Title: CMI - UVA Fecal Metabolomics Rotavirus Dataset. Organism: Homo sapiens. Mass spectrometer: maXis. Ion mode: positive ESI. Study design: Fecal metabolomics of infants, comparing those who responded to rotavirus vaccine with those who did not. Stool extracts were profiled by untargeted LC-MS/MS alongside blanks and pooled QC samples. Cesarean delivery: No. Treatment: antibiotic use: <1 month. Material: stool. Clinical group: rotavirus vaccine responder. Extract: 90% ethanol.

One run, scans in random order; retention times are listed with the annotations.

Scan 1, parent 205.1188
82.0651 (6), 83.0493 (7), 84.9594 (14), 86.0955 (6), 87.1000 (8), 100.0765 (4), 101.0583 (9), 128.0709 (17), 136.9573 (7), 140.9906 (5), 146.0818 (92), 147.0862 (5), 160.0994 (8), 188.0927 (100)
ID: C8H17N2O4+; most likely C8H13NO4 as [M+NH4]+. No structure assigned. Eluted at 0.9 min.
Annotated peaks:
- 82.0651 C5H8N+ (C3H9NO4 lost)
- 83.0493 C5H7O+ (C3H10N2O3 lost)
- 100.0765 C5H10NO+ (C3H7NO3 lost)
- 128.0709 C6H10NO2+ (C2H7NO2 lost)
- 146.0818 C6H12NO3+ (C2H5NO lost)
- 188.0927 C8H14NO4+ (NH3 lost)

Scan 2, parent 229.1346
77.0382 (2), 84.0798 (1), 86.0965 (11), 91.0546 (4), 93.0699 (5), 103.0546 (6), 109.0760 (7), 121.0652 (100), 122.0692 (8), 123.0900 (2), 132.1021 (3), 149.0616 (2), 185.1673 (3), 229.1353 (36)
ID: C14H17N2O+; most likely C14H16N2O as [M+H]+. No structure assigned. Eluted at 2.5 min.
Annotated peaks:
- 86.0965 C5H12N+ (C9H5NO lost)
- 91.0546 C7H7+ (C7H10N2O lost)
- 93.0699 C7H9+ (C7H8N2O lost)
- 103.0546 C8H7+ (C6H10N2O lost)
- 109.0760 C6H9N2+ (C8H8O lost)
- 121.0652 C8H9O+ (C6H8N2 lost)
- 229.1353 C14H17N2O+ precursor

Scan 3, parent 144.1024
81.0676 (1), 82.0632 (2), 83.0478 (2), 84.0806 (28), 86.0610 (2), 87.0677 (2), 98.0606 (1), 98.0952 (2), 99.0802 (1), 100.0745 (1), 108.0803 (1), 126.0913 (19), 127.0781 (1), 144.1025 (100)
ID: Composition C7H14NO2+; not identified further. Eluted at 2.4 min.
Annotated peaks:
- 84.0806 C5H10N+ (C2H4O2 lost)
- 86.0610 C4H8NO+ (C3H6O lost)
- 98.0606 C5H8NO+ (C2H6O lost)
- 99.0802 C6H11O+ (CH3NO lost)
- 108.0803 C7H10N+ (2 H2O lost)
- 126.0913 C7H12NO+ (H2O lost)
- 144.1025 C7H14NO2+ precursor

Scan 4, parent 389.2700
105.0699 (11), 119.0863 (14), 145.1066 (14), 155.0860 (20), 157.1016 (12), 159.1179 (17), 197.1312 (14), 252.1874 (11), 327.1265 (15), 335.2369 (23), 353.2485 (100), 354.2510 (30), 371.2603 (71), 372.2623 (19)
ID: Composition C24H37O4+; not identified further. Likely class: Steroids and steroid derivatives. Eluted at 3.2 min.
Ranked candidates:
- 3,12-Diketocholanic acid, CC(CCC(=O)O)C1CCC2C3CCC4CC(=O)CCC4(C)C3CC(=O)C12C as [M+H]+: 8%
- CC(CCC(=O)O)C1CCC2C3C(O)C(O)C4CC(O)CCC4(C)C3CC(O)C12C as [M+H-2H2O]+: 5%
- none of these: 87%
Annotated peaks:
- 105.0699 C8H9+
- 119.0863 C9H11+
- 155.0860 C12H11+
- 157.1016 C12H13+
- 159.1179 C12H15+
- 252.1874 C19H24+•
- 335.2369 C24H31O+ (3 H2O lost)
- 353.2485 C24H33O2+ (2 H2O lost)
- 371.2603 C24H35O3+ (H2O lost)

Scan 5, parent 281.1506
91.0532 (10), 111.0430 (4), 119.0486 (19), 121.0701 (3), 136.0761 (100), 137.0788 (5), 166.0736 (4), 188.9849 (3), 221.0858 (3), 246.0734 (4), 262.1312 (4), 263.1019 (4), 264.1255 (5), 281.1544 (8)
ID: C14H21N2O4+; most likely C14H20N2O4 as [M+H]+. No structure assigned. Likely class: Carboxylic acids and derivatives. Eluted at 2.4 min.
Ranked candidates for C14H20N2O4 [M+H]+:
- Tyrosyl-Valine, CC(C)C(NC(=O)C(N)Cc1ccc(O)cc1)C(=O)O: 22%
- CCCC(NC(=O)C(N)Cc1ccc(O)cc1)C(=O)O (in silico): 8%
- none of these: 70%
Annotated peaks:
- 119.0486 C8H7O+ (C6H14N2O3 lost)
- 136.0761 C8H10NO+ (C6H11NO3 lost)

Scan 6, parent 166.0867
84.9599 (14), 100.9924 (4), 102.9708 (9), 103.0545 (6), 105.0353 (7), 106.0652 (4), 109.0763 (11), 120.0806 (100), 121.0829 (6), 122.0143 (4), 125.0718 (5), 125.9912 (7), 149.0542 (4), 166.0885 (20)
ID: Composition C9H12NO2+; not identified further. Eluted at 1.3 min.
Ranked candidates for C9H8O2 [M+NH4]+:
- Cinnamic acid, O=C(O)C=Cc1ccccc1: 26%
- none of these: 74%
Annotated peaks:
- 103.0545 C8H7+ (CH5NO2 lost)
- 106.0652 C7H8N+ (C2H4O2 lost)
- 120.0806 C8H10N+ (CH2O2 lost)
- 166.0885 C9H12NO2+ precursor

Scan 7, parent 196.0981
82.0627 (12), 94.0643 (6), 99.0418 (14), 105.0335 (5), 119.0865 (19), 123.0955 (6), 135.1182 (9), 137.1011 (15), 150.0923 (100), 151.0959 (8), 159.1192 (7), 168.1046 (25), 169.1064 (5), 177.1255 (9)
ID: Composition C10H14NO3+; not identified further. Eluted at 3.0 min.
Ranked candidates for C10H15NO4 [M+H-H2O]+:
- kainic acid, C=C(C)C1CNC(C(=O)O)C1CC(=O)O: 10%
- none of these: 90%
Annotated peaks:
- 105.0335 C7H5O+ (C3H9NO2 lost)
- 119.0865 C9H11+ (CH3NO3 lost)
- 150.0923 C9H12NO+ (CH2O2 lost)

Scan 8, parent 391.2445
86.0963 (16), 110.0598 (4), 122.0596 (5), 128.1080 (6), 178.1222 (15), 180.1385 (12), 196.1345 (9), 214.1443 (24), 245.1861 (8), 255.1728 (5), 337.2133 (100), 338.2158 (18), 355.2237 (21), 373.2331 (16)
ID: C18H35N2O7+; most likely C18H34N2O7 as [M+H]+. No structure assigned. Likely class: Carboxylic acids and derivatives. Eluted at 2.8 min.
Annotated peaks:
- 86.0963 C5H12N+
- 110.0598 C6H8NO+
- 122.0596 C7H8NO+
- 128.1080 C7H14NO+
- 178.1222 C11H16NO+
- 180.1385 C11H18NO+
- 196.1345 C11H18NO2+ (C7H17NO5 lost)
- 214.1443 C11H20NO3+ (C7H15NO4 lost)
- 245.1861 C12H25N2O3+ (C6H10O4 lost)
- 337.2133 C18H29N2O4+ (3 H2O lost)
- 355.2237 C18H31N2O5+ (2 H2O lost)
- 373.2331 C18H33N2O6+ (H2O lost)

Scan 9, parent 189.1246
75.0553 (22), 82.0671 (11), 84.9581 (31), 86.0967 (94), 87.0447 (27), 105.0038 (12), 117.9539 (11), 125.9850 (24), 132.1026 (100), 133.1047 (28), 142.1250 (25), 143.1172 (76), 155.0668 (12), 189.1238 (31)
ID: C8H17N2O3+; most likely C8H16N2O3 as [M+H]+. No structure assigned. Likely class: Carboxylic acids and derivatives. Eluted at 1.3 min.
Ranked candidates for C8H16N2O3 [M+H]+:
- Gly-Leu, CC(C)CC(NC(=O)CN)C(=O)O: 35%
- Gly-Ile, CCC(C)C(NC(=O)CN)C(=O)O: 11%
- H-Gly-NLE-OH, CCCCC(NC(=O)CN)C(=O)O: 3%
- none of these: 51%
Annotated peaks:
- 75.0553 C2H7N2O+ (C6H10O2 lost)
- 86.0967 C5H12N+ (C3H5NO3 lost)
- 87.0447 C4H7O2+ (C4H10N2O lost)
- 132.1026 C6H14NO2+ (C2H3NO lost)
- 143.1172 C7H15N2O+ (CH2O2 lost)
- 189.1238 C8H17N2O3+ precursor

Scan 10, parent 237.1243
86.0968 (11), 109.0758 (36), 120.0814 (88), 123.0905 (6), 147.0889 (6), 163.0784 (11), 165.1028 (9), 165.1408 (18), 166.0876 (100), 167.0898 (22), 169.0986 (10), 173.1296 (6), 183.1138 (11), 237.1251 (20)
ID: C12H17N2O3+; most likely C12H16N2O3 as [M+H]+. No structure assigned. Likely class: Carboxylic acids and derivatives. Eluted at 2.5 min.
Ranked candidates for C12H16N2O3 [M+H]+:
- Ala-phe, CC(N)C(=O)NC(Cc1ccccc1)C(=O)O: 32%
- beta-Ala-Phe, NCCC(=O)NC(Cc1ccccc1)C(=O)O: 26%
- none of these: 42%
Annotated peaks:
- 86.0968 C5H12N+ (C7H5NO3 lost)
- 109.0758 C6H9N2+ (C6H8O3 lost)
- 120.0814 C8H10N+ (C4H7NO3 lost)
- 165.1028 C9H13N2O+ (C3H4O2 lost)
- 166.0876 C9H12NO2+ (C3H5NO lost)
- 183.1138 C9H15N2O2+ (C3H2O lost)
- 237.1251 C12H17N2O3+ precursor

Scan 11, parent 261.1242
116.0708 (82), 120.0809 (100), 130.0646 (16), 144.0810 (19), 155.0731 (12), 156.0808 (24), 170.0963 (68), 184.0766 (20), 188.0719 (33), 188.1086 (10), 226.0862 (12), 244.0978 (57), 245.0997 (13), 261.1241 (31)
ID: C14H17N2O3+; most likely C14H16N2O3 as [M+H]+. No structure assigned. Eluted at 2.7 min.
Annotated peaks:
- 116.0708 C5H10NO2+ (C9H7NO lost)
- 120.0809 C8H10N+ (C6H7NO3 lost)
- 130.0646 C9H8N+ (C5H9NO3 lost)
- 144.0810 C10H10N+ (C4H7NO3 lost)
- 155.0731 C11H9N+•
- 156.0808 C11H10N+ (C3H7NO3 lost)
- 170.0963 C12H12N+ (C2H5NO3 lost)
- 184.0766 C12H10NO+ (C2H7NO2 lost)
- 188.0719 C11H10NO2+ (C3H7NO lost)
- 226.0862 C14H12NO2+ (H2O + NH3 lost)
- 244.0978 C14H14NO3+ (NH3 lost)
- 261.1241 C14H17N2O3+ precursor

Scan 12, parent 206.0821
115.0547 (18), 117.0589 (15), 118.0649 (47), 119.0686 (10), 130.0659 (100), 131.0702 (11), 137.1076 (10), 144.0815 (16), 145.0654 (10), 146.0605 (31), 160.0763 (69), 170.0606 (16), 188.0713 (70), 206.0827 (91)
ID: Level 2: Indolelactic acid | C11H11NO3 | [M+H]+ | O=C(O)C(O)Cc1c[nH]c2ccccc12. Compound class: Organoheterocyclic compounds > Indoles and derivatives. Eluted at 2.9 min.
Annotated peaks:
- 115.0547 C9H7+ (C2H5NO3 lost)
- 118.0649 C8H8N+ (C3H4O3 lost)
- 130.0659 C9H8N+ indolylmethyl (quinolinium)
- 144.0815 C10H10N+ (CH2O3 lost)
- 146.0605 C9H8NO+ (C2H4O2 lost)
- 160.0763 C10H10NO+ (CH2O2 lost)
- 170.0606 C11H8NO+ (2 H2O lost)
- 188.0713 C11H10NO2+ (H2O lost)
- 206.0827 C11H12NO3+ precursor

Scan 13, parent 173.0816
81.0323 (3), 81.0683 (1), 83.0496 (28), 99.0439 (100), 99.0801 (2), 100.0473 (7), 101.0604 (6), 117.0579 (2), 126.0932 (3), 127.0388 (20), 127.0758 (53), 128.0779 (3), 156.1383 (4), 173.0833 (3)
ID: C8H13O4+; most likely C8H12O4 as [M+H]+. No structure assigned. Eluted at 2.7 min.
Annotated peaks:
- 83.0496 C5H7O+ (C3H6O3 lost)
- 99.0439 C5H7O2+ (C3H6O2 lost)
- 101.0604 C5H9O2+ (C3H4O2 lost)
- 127.0388 C6H7O3+ (C2H6O lost)
- 127.0758 C7H11O2+ (CH2O2 lost)
- 173.0833 C8H13O4+ precursor

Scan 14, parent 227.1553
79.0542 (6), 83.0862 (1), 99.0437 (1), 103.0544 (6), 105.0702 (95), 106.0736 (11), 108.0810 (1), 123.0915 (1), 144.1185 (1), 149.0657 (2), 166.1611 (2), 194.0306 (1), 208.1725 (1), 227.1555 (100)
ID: Composition C15H19N2+; not identified further. Eluted at 2.8 min.
Ranked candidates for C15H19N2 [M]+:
- 4-(dimethylamino)-1-[(3-methylphenyl)methyl]pyridin-1-ium, Cc1cccc(C[n+]2ccc(N(C)C)cc2)c1: 30%
- Cc1ccccc1C[n+]1ccc(N(C)C)cc1: 30%
- none of these: 40%
Annotated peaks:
- 79.0542 C6H7+ (C9H12N2 lost)
- 103.0544 C8H7+ (C7H12N2 lost)
- 105.0702 C8H9+ (C7H10N2 lost)
- 227.1555 C15H19N2+ precursor

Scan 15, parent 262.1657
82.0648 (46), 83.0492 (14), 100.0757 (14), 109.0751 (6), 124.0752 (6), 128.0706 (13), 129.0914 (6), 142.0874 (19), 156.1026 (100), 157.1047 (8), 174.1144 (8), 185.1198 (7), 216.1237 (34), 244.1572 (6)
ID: C12H24NO5+; most likely C12H23NO5 as [M+H]+. No structure assigned. Likely class: Carboxylic acids and derivatives. Eluted at 2.8 min.
Annotated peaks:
- 82.0648 C5H8N+ (C7H16O5 lost)
- 83.0492 C5H7O+ (C7H17NO4 lost)
- 100.0757 C5H10NO+ (C7H14O4 lost)
- 124.0752 C7H10NO+ (C5H14O4 lost)
- 128.0706 C6H10NO2+ (C6H14O3 lost)
- 129.0914 C7H13O2+ (C5H11NO3 lost)
- 142.0874 C7H12NO2+ (C5H12O3 lost)
- 156.1026 C8H14NO2+ (C4H10O3 lost)
- 216.1237 C10H18NO4+ (C2H6O lost)

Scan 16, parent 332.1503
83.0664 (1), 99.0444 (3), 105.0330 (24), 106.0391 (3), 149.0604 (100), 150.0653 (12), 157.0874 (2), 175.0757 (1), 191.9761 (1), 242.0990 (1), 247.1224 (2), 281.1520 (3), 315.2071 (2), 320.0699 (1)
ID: Composition C18H22NO5+; not identified further. This ion alone may not settle the call. Eluted at 1.9 min.
Annotated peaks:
- 105.0330 C7H5O+
- 149.0604 C9H9O2+ (C9H13NO3 lost)

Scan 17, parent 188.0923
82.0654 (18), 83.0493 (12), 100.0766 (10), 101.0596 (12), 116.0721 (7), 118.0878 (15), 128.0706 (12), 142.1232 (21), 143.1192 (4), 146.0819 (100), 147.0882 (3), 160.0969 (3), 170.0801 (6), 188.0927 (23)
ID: Composition C8H14NO4+; not identified further. Eluted at 0.5 min.
Annotated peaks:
- 82.0654 C5H8N+ (C3H6O4 lost)
- 83.0493 C5H7O+ (C3H7NO3 lost)
- 100.0766 C5H10NO+ (C3H4O3 lost)
- 101.0596 C5H9O2+ (C3H5NO2 lost)
- 128.0706 C6H10NO2+ (C2H4O2 lost)
- 146.0819 C6H12NO3+ (C2H2O lost)
- 188.0927 C8H14NO4+ precursor

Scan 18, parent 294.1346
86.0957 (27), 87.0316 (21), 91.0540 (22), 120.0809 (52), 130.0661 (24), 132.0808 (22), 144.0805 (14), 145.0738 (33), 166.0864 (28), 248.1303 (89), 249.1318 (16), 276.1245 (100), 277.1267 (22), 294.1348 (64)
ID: Composition C15H20NO5+; not identified further. Eluted at 2.6 min.
Annotated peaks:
- 86.0957 C5H12N+
- 91.0540 C7H7+
- 120.0809 C8H10N+ (C7H10O5 lost)
- 130.0661 C9H8N+ (C6H12O5 lost)
- 132.0808 C9H10N+ (C6H10O5 lost)
- 144.0805 C10H10N+ (C5H10O5 lost)
- 166.0864 C9H12NO2+ (C6H8O3 lost)
- 276.1245 C15H18NO4+ (H2O lost)
- 294.1348 C15H20NO5+ precursor

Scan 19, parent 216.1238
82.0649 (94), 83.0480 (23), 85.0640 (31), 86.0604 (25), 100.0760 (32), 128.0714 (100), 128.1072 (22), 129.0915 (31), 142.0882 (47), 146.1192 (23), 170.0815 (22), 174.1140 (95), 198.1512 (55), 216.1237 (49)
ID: Composition C10H18NO4+; not identified further. Eluted at 2.8 min.
Annotated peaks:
- 82.0649 C5H8N+ (C5H10O4 lost)
- 85.0640 C5H9O+ (C5H9NO3 lost)
- 86.0604 C4H8NO+ (C6H10O3 lost)
- 100.0760 C5H10NO+ (C5H8O3 lost)
- 128.0714 C6H10NO2+ (C4H8O2 lost)
- 128.1072 C7H14NO+ (C3H4O3 lost)
- 129.0915 C7H13O2+ (C3H5NO2 lost)
- 170.0815 C8H12NO3+ (C2H6O lost)
- 216.1237 C10H18NO4+ precursor

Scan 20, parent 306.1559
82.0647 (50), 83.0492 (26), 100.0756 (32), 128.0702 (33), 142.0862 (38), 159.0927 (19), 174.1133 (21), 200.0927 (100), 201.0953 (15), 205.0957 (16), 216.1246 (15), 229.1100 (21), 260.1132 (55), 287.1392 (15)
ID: C13H24NO7+; most likely C13H23NO7 as [M+H]+. No structure assigned. Eluted at 2.8 min.
Annotated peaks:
- 82.0647 C5H8N+
- 83.0492 C5H7O+
- 100.0756 C5H10NO+
- 128.0702 C6H10NO2+ (C7H14O5 lost)
- 142.0862 C7H12NO2+ (C6H12O5 lost)
- 174.1133 C8H16NO3+ (C5H8O4 lost)
- 200.0927 C9H14NO4+ (C4H10O3 lost)
- 216.1246 C10H18NO4+ (C3H6O3 lost)
- 260.1132 C11H18NO6+ (C2H6O lost)

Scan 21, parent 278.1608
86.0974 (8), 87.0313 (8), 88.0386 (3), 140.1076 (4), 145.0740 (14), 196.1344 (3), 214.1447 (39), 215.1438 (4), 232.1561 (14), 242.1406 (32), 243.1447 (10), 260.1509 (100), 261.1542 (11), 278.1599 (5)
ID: C12H24NO6+; most likely C12H23NO6 as [M+H]+. No structure assigned. Eluted at 1.8 min.
Annotated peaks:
- 86.0974 C5H12N+ (C7H12O6 lost)
- 140.1076 C8H14NO+ (C4H10O5 lost)
- 214.1447 C11H20NO3+ (CH2O2 + H2O lost)
- 260.1509 C12H22NO5+ (H2O lost)
- 278.1599 C12H24NO6+ precursor

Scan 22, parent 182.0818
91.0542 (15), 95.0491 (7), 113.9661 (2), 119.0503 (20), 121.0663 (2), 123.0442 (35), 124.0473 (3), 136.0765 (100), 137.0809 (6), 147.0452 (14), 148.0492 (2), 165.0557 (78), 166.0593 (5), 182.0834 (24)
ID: Composition C9H12NO3+; not identified further. Likely class: Carboxylic acids and derivatives. Eluted at 0.5 min.
Annotated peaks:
- 91.0542 C7H7+ (C2H5NO3 lost)
- 95.0491 C6H7O+ (C3H5NO2 lost)
- 119.0503 C8H7O+ (CH5NO2 lost)
- 123.0442 C7H7O2+ (C2H5NO lost)
- 136.0765 C8H10NO+ (CH2O2 lost)
- 147.0452 C9H7O2+ (H2O + NH3 lost)
- 165.0557 C9H9O3+ (NH3 lost)
- 182.0834 C9H12NO3+ precursor

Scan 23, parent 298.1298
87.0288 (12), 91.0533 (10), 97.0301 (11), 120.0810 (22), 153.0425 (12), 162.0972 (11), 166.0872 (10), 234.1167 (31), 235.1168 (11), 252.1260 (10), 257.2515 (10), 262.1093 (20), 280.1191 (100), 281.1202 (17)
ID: Composition C14H20NO6+; not identified further. Eluted at 2.1 min.
Annotated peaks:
- 120.0810 C8H10N+ (C6H10O6 lost)
- 153.0425 C7H7NO3+•
- 166.0872 C9H12NO2+ (C5H8O4 lost)
- 262.1093 C14H16NO4+ (2 H2O lost)
- 280.1191 C14H18NO5+ (H2O lost)

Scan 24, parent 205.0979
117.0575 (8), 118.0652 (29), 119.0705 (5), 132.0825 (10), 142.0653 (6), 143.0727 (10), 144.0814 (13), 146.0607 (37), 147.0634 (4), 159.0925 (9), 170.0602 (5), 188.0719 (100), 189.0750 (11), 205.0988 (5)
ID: [M+H]+, C11H12N2O2, NC(Cc1c[nH]c2ccccc12)C(=O)O, Tryptophan [level 2] A positional isomer or stereoisomer could give the same spectrum. (Indoles and derivatives). Eluted at 2.5 min.
Annotated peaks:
- 118.0652 C8H8N+ (C3H5NO2 lost)
- 142.0653 C10H8N+ (CH5NO2 lost)
- 144.0814 C10H10N+ (CH3NO2 lost)
- 146.0607 C9H8NO+ (C2H5NO lost)
- 159.0925 C10H11N2+ tryptophan immonium
- 170.0602 C11H8NO+ (H2O + NH3 lost)
- 188.0719 C11H10NO2+ (NH3 lost)
- 205.0988 C11H13N2O2+ precursor

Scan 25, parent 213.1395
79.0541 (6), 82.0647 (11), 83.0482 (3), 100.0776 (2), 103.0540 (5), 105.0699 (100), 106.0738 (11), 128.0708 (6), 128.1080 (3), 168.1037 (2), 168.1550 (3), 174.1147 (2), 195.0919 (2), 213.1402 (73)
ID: Composition C14H17N2+; not identified further. Eluted at 2.8 min.
Ranked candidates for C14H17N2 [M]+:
- 4-methyl-1-[(3-methylphenyl)methyl]pyridin-1-ium-2-amine, Cc1cccc(C[n+]2ccc(C)cc2N)c1: 13%
- 3-methyl-1-[(3-methylphenyl)methyl]pyridin-1-ium-2-amine, Cc1cccc(C[n+]2cccc(C)c2N)c1: 11%
- 5-methyl-1-[(3-methylphenyl)methyl]pyridin-1-ium-2-amine, Cc1cccc(C[n+]2cc(C)ccc2N)c1: 7%
- none of these: 69%
Annotated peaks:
- 79.0541 C6H7+ (C8H10N2 lost)
- 82.0647 C5H8N+ (C9H9N lost)
- 103.0540 C8H7+ (C6H10N2 lost)
- 105.0699 C8H9+ (C6H8N2 lost)
- 213.1402 C14H17N2+ precursor

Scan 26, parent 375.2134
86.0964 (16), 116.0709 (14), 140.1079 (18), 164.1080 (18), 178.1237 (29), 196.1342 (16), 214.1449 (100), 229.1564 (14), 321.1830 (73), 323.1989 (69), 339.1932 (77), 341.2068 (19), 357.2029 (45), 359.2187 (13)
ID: C17H31N2O7+; most likely C17H30N2O7 as [M+H]+. No structure assigned. Eluted at 2.7 min.
Annotated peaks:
- 86.0964 C5H12N+
- 116.0709 C5H10NO2+
- 140.1079 C8H14NO+
- 164.1080 C10H14NO+
- 178.1237 C11H16NO+ (C6H15NO6 lost)
- 196.1342 C11H18NO2+ (C6H13NO5 lost)
- 214.1449 C11H20NO3+ (C6H11NO4 lost)
- 321.1830 C17H25N2O4+ (3 H2O lost)
- 339.1932 C17H27N2O5+ (2 H2O lost)
- 357.2029 C17H29N2O6+ (H2O lost)

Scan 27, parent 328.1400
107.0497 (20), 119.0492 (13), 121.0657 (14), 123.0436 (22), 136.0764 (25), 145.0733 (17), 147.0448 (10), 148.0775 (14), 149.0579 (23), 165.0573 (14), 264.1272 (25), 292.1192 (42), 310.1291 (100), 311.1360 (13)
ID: C15H22NO7+; most likely C15H21NO7 as [M+H]+. No structure assigned. Eluted at 0.6 min.
Annotated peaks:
- 107.0497 C7H7O+
- 119.0492 C8H7O+
- 121.0657 C8H9O+
- 123.0436 C7H7O2+
- 136.0764 C8H10NO+ (C7H12O6 lost)
- 147.0448 C9H7O2+ (C6H15NO5 lost)
- 165.0573 C12H7N+•
- 292.1192 C15H18NO5+ (2 H2O lost)
- 310.1291 C15H20NO6+ (H2O lost)
- 311.1360 C15H21NO6+•

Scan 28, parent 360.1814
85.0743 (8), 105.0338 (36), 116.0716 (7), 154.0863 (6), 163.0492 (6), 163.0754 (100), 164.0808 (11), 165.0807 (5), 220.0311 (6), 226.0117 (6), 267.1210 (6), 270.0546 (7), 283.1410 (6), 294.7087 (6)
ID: Composition C20H26NO5+; not identified further. Eluted at 1.7 min.
Annotated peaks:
- 105.0338 C7H5O+
- 116.0716 C5H10NO2+
- 154.0863 C8H12NO2+
- 163.0754 C10H11O2+ (C10H15NO3 lost)
